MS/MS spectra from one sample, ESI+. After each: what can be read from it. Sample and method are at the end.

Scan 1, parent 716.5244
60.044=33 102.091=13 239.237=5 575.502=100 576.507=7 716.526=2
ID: Fragments are those of a phosphatidylethanolamine. Mass fits PE 34:2, C39H74NO8P, as [M+H]+. Elutes at 10.6 min.
Peak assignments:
  m/z 60.044 C2H6NO+
  m/z 102.091 C5H12NO+
  m/z 239.237 C16H31O+
  m/z 575.502 C37H67O4+
  m/z 716.526 precursor

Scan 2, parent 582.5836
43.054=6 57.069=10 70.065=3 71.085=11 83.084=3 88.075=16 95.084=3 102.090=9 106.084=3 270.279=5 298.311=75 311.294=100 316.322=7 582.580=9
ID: Composition C37H76NO3+; not identified further. Elutes at 10.4 min.
Peak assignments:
  m/z 43.054 C3H7+
  m/z 57.069 C4H9+
  m/z 71.085 C5H11+
  m/z 270.279 C17H36NO+
  m/z 298.311 C19H40NO+
  m/z 311.294 C20H39O2+
  m/z 316.322 C19H42NO2+
  m/z 582.580 precursor

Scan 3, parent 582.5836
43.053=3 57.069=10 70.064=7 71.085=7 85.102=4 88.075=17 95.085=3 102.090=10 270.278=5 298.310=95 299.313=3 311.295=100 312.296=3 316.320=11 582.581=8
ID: Composition C37H76NO3+; not identified further. Elutes at 10.4 min.
Peak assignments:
  m/z 57.069 C4H9+
  m/z 71.085 C5H11+
  m/z 270.278 C17H36NO+
  m/z 298.310 C19H40NO+
  m/z 311.295 C20H39O2+
  m/z 316.320 C19H42NO2+
  m/z 582.581 precursor

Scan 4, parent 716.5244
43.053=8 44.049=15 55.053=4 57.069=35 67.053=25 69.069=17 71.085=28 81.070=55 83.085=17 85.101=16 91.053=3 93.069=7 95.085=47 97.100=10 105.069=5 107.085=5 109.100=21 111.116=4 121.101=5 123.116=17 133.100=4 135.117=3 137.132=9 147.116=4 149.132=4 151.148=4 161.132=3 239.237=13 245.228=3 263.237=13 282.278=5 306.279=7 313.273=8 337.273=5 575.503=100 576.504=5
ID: phosphatidylethanolamine; PE 34:2; C39H74NO8P; [M+H]+. Elutes at 10.4 min.
Peak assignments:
  m/z 43.053 C3H7+
  m/z 44.049 C2H6N+
  m/z 57.069 C4H9+
  m/z 67.053 C5H7+
  m/z 69.069 C5H9+
  m/z 71.085 C5H11+
  m/z 81.070 C6H9+
  m/z 83.085 C6H11+
  m/z 85.101 C6H13+
  m/z 93.069 C7H9+
  m/z 95.085 C7H11+
  m/z 97.100 C7H13+
  m/z 105.069 C8H9+
  m/z 107.085 C8H11+
  m/z 109.100 C8H13+
  m/z 111.116 C8H15+
  m/z 121.101 C9H13+
  m/z 123.116 C9H15+
  m/z 137.132 C10H17+
  m/z 239.237 C16H31O+
  m/z 263.237 C18H31O+
  m/z 282.278 C18H36NO+
  m/z 306.279 C20H36NO+
  m/z 313.273 C19H37O3+
  m/z 337.273 C21H37O3+
  m/z 575.503 C37H67O4+

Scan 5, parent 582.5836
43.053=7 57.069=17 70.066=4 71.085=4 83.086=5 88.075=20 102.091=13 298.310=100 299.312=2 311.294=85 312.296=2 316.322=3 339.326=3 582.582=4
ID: Composition C37H76NO3+; not identified further. Elutes at 10.4 min.
Peak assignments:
  m/z 43.053 C3H7+
  m/z 57.069 C4H9+
  m/z 83.086 C6H11+
  m/z 298.310 C19H40NO+
  m/z 311.294 C20H39O2+
  m/z 582.582 precursor

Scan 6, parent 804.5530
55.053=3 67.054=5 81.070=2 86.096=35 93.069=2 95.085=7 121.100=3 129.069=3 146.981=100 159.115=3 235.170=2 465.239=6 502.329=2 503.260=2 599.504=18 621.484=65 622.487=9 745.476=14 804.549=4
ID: Ion C44H80NNaO8P+, likely [M+Na]+ of C44H80NO8P; structure open. Class: Glycerophospholipids. Elutes at 10.4 min.
Peak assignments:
  m/z 67.054 C5H7+
  m/z 86.096 C5H12N+
  m/z 95.085 C7H11+
  m/z 146.981 C2H5NaO4P+
  m/z 599.504 C39H67O4+
  m/z 745.476 C41H71NaO8P+ (loss of C3H9N)
  m/z 804.549 precursor

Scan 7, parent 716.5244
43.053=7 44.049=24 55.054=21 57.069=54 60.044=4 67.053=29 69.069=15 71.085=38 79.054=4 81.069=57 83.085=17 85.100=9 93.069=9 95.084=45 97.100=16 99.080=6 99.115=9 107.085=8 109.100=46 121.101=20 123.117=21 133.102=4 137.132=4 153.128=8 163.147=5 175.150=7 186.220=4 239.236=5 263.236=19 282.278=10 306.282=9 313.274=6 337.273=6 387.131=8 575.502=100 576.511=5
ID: [M+H]+ of PE 34:2, C39H74NO8P (rule-based lipid annotation). Elutes at 10.6 min.
Peak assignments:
  m/z 44.049 C2H6N+
  m/z 55.054 C4H7+
  m/z 57.069 C4H9+
  m/z 60.044 C2H6NO+
  m/z 67.053 C5H7+
  m/z 69.069 C5H9+
  m/z 71.085 C5H11+
  m/z 79.054 C6H7+
  m/z 81.069 C6H9+
  m/z 83.085 C6H11+
  m/z 93.069 C7H9+
  m/z 95.084 C7H11+
  m/z 99.080 C6H11O+
  m/z 107.085 C8H11+
  m/z 109.100 C8H13+
  m/z 121.101 C9H13+
  m/z 123.117 C9H15+
  m/z 137.132 C10H17+
  m/z 153.128 C10H17O+
  m/z 163.147 C12H19+
  m/z 186.220 C12H28N+
  m/z 239.236 C16H31O+
  m/z 263.236 C18H31O+
  m/z 282.278 C18H36NO+
  m/z 313.274 C19H37O3+
  m/z 337.273 C21H37O3+
  m/z 575.502 C37H67O4+
  m/z 576.511 C33H71NO4P+

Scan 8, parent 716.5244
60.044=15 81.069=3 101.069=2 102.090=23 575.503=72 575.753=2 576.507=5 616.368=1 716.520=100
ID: phosphatidylethanolamine; PE 34:2; C39H74NO8P; [M+H]+. Elutes at 10.6 min.
Peak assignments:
  m/z 60.044 C2H6NO+
  m/z 81.069 C6H9+
  m/z 102.090 C5H12NO+
  m/z 575.503 C37H67O4+
  m/z 716.520 precursor

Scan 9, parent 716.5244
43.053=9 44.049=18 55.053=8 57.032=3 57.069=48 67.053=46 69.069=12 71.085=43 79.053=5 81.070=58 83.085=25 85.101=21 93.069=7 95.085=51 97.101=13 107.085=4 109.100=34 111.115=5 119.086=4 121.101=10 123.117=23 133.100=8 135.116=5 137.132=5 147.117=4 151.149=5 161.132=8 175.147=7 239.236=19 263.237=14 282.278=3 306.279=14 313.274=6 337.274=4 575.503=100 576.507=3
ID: Lipid: PE 34:2 (C39H74NO8P, [M+H]+). Elutes at 10.4 min.
Peak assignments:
  m/z 43.053 C3H7+
  m/z 44.049 C2H6N+
  m/z 55.053 C4H7+
  m/z 57.069 C4H9+
  m/z 67.053 C5H7+
  m/z 69.069 C5H9+
  m/z 71.085 C5H11+
  m/z 79.053 C6H7+
  m/z 81.070 C6H9+
  m/z 83.085 C6H11+
  m/z 85.101 C6H13+
  m/z 93.069 C7H9+
  m/z 95.085 C7H11+
  m/z 97.101 C7H13+
  m/z 107.085 C8H11+
  m/z 109.100 C8H13+
  m/z 119.086 C9H11+
  m/z 121.101 C9H13+
  m/z 123.117 C9H15+
  m/z 133.100 C10H13+
  m/z 135.116 C10H15+
  m/z 137.132 C10H17+
  m/z 147.117 C11H15+
  m/z 151.149 C11H19+
  m/z 161.132 C12H17+
  m/z 175.147 C13H19+
  m/z 239.236 C16H31O+
  m/z 263.237 C18H31O+
  m/z 306.279 C20H36NO+
  m/z 313.274 C19H37O3+
  m/z 337.274 C21H37O3+
  m/z 575.503 C37H67O4+

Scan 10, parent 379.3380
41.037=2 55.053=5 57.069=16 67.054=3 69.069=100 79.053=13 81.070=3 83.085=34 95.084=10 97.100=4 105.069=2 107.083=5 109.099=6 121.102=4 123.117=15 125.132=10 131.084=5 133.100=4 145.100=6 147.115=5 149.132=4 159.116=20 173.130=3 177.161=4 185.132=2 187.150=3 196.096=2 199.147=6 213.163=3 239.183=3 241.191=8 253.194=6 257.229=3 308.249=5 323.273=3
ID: Composition C28H43+; not identified further. Class: Steroids and steroid derivatives. Elutes at 10.5 min.
Chance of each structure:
  Ergosterol, CC(C)C(C)C=CC(C)C1CCC2C3=CC=C4CC(O)CCC4(C)C3CCC21C as [M+H-H2O]+ (0.26)
  CC(C)C(C)C=CC(C)C1CCC2C3C(O)C=C4CC(O)CCC4(C)C3CCC12C as [M+H-2H2O]+ (0.08)
  CC1=C(C=CC2=CCCC3(C)C2CCC3C(C)C=CC(C)C(C)C)CC(O)CC1 as [M+H-H2O]+ (0.04)
  ergosta-7,22-diene-3beta,6beta-diol, CC(C)C(C)C=CC(C)C1CCC2C3=CC(O)C4CC(O)CCC4(C)C3CCC21C as [M+H-2H2O]+ (0.03)
  none of these (0.59)
Peak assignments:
  m/z 55.053 C4H7+
  m/z 57.069 C4H9+
  m/z 69.069 C5H9+
  m/z 79.053 C6H7+
  m/z 83.085 C6H11+
  m/z 95.084 C7H11+
  m/z 97.100 C7H13+
  m/z 121.102 C9H13+
  m/z 123.117 C9H15+
  m/z 125.132 C9H17+
  m/z 131.084 C10H11+
  m/z 133.100 C10H13+
  m/z 145.100 C11H13+
  m/z 147.115 C11H15+
  m/z 149.132 C11H17+
  m/z 159.116 C12H15+
  m/z 199.147 C15H19+
  m/z 253.194 C19H25+

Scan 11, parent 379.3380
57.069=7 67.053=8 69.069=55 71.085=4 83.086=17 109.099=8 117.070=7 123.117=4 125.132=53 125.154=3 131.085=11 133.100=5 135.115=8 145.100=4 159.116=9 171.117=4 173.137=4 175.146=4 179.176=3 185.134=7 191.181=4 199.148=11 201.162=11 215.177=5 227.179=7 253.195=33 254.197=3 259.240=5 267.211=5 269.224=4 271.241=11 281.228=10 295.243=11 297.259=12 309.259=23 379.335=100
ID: Composition C28H43+; not identified further. Elutes at 10.5 min.
Peak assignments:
  m/z 57.069 C4H9+
  m/z 67.053 C5H7+
  m/z 69.069 C5H9+
  m/z 71.085 C5H11+
  m/z 83.086 C6H11+
  m/z 117.070 C9H9+
  m/z 123.117 C9H15+
  m/z 125.132 C9H17+
  m/z 131.085 C10H11+
  m/z 133.100 C10H13+
  m/z 135.115 C10H15+
  m/z 145.100 C11H13+
  m/z 159.116 C12H15+
  m/z 171.117 C13H15+
  m/z 199.148 C15H19+
  m/z 201.162 C15H21+
  m/z 227.179 C17H23+
  m/z 253.195 C19H25+
  m/z 259.240 C19H31+
  m/z 267.211 C20H27+
  m/z 271.241 C20H31+
  m/z 295.243 C22H31+ (loss of C6H12)
  m/z 297.259 C22H33+ (loss of C6H10)
  m/z 309.259 C23H33+ (loss of C5H10)
  m/z 379.335 precursor

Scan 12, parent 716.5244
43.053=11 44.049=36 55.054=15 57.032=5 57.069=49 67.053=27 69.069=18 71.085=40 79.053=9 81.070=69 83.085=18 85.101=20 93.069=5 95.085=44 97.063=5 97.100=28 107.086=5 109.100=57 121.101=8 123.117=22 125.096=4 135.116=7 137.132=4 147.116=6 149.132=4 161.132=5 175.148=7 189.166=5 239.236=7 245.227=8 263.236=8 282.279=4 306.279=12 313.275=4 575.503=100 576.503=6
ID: Level 3: PE 34:2 | C39H74NO8P | [M+H]+. Elutes at 10.5 min.
Peak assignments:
  m/z 43.053 C3H7+
  m/z 44.049 C2H6N+
  m/z 55.054 C4H7+
  m/z 57.032 C3H5O+
  m/z 57.069 C4H9+
  m/z 67.053 C5H7+
  m/z 69.069 C5H9+
  m/z 71.085 C5H11+
  m/z 79.053 C6H7+
  m/z 81.070 C6H9+
  m/z 83.085 C6H11+
  m/z 85.101 C6H13+
  m/z 93.069 C7H9+
  m/z 95.085 C7H11+
  m/z 107.086 C8H11+
  m/z 109.100 C8H13+
  m/z 121.101 C9H13+
  m/z 123.117 C9H15+
  m/z 135.116 C10H15+
  m/z 137.132 C10H17+
  m/z 147.116 C11H15+
  m/z 161.132 C12H17+
  m/z 175.148 C13H19+
  m/z 239.236 C16H31O+
  m/z 245.227 C18H29+
  m/z 263.236 C18H31O+
  m/z 306.279 C20H36NO+
  m/z 575.503 C37H67O4+

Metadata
Organisms in the study include: Aspergillus parvulus, Aspergillus christenseniae, Talaromyces islandicus, Penicillium cf. griseofulvum
Mass spectrometer: 6545 Q-TOF LC/MS
Title: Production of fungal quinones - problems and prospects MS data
